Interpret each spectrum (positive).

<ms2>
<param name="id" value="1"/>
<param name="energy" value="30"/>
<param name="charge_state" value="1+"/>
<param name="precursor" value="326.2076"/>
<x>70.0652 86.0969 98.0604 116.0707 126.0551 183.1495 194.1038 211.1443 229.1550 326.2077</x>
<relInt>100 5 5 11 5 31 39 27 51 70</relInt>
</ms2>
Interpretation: C16H28N3O4+; most likely C16H27N3O4 as [M+H]+. No structure assigned. Class: Carboxylic acids and derivatives. Estimated probability 0.96. Eluted at 4.6 min.
Ranked candidates for C16H27N3O4 [M+H]+: Pro-Leu-Pro, CC(C)CC(NC(=O)C1CCCN1)C(=O)N1CCCC1C(=O)O (21%); Pro-Ile-Pro, CCC(C)C(NC(=O)C1CCCN1)C(=O)N1CCCC1C(=O)O (18%); something else (61%)
Assigned peaks: 70.0652 C4H8N+; 86.0969 C5H12N+; 98.0604 C5H8NO+; 116.0707 C5H10NO2+; 126.0551 C6H8NO2+; 183.1495 C10H19N2O+ loss of C6H9NO3; 211.1443 C11H19N2O2+ loss of C5H9NO2; 229.1550 C11H21N2O3+ loss of C5H7NO; 326.2077 C16H28N3O4+ precursor

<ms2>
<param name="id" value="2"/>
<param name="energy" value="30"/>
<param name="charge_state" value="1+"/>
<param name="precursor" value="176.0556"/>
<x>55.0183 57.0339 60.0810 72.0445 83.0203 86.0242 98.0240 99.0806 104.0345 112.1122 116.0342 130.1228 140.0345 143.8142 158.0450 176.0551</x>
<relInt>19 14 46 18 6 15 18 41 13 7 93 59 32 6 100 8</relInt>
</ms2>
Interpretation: C6H10NO5+; most likely C6H9NO5 as [M+H]+. No structure assigned. Class: Carboxylic acids and derivatives. Estimated probability 0.95. Eluted at 4.7 min.
Ranked candidates for C6H9NO5 [M+H]+: 3-(2-carboxyethylamino)-3-oxopropanoic acid, O=C(O)CCNC(=O)CC(=O)O (in silico) (18%); something else (82%)
Assigned peaks: 55.0183 C3H3O+ loss of C3H7NO4; 57.0339 C3H5O+ loss of C3H5NO4; 60.0810 C3H10N+ loss of C3O5; 72.0445 C3H6NO+ loss of C3H4O4; 86.0242 C3H4NO2+ loss of C3H6O3; 98.0240 C4H4NO2+ loss of C2H6O3; 104.0345 C3H6NO3+ loss of C3H4O2; 116.0342 C4H6NO3+ loss of C2H4O2; 140.0345 C6H6NO3+ loss of 2 H2O; 158.0450 C6H8NO4+ loss of H2O; 176.0551 C6H10NO5+ precursor

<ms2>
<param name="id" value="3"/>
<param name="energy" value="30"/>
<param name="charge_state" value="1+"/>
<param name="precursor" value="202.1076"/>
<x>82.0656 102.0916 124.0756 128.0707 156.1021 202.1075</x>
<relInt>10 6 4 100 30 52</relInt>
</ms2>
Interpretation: C9H16NO4+; most likely C9H15NO4 as [M+H]+. No structure assigned. Estimated probability 1.00. Eluted at 4.7 min.
Ranked candidates for C9H15NO4 [M+H]+: 1-(3-methoxy-3-oxopropyl)pyrrolidine-2-carboxylic acid, COC(=O)CCN1CCCC1C(=O)O (40%); 1-(2-carboxypropyl)pyrrolidine-2-carboxylic acid, CC(CN1CCCC1C(=O)O)C(=O)O (7%); something else (53%)
Assigned peaks: 82.0656 C5H8N+ loss of C4H8O4; 102.0916 C5H12NO+ loss of C4H4O3; 128.0707 C6H10NO2+ loss of C3H6O2; 156.1021 C8H14NO2+ loss of CH2O2; 202.1075 C9H16NO4+ precursor

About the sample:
Mass spectrometer: Thermo Q Exactive HF hybrid Orbitrap
Run details: run type: pooled QC; material: Feces; chromatography: HILIC; XBridge BEH Amide (100 x 2.1mm,2.5um)
Study: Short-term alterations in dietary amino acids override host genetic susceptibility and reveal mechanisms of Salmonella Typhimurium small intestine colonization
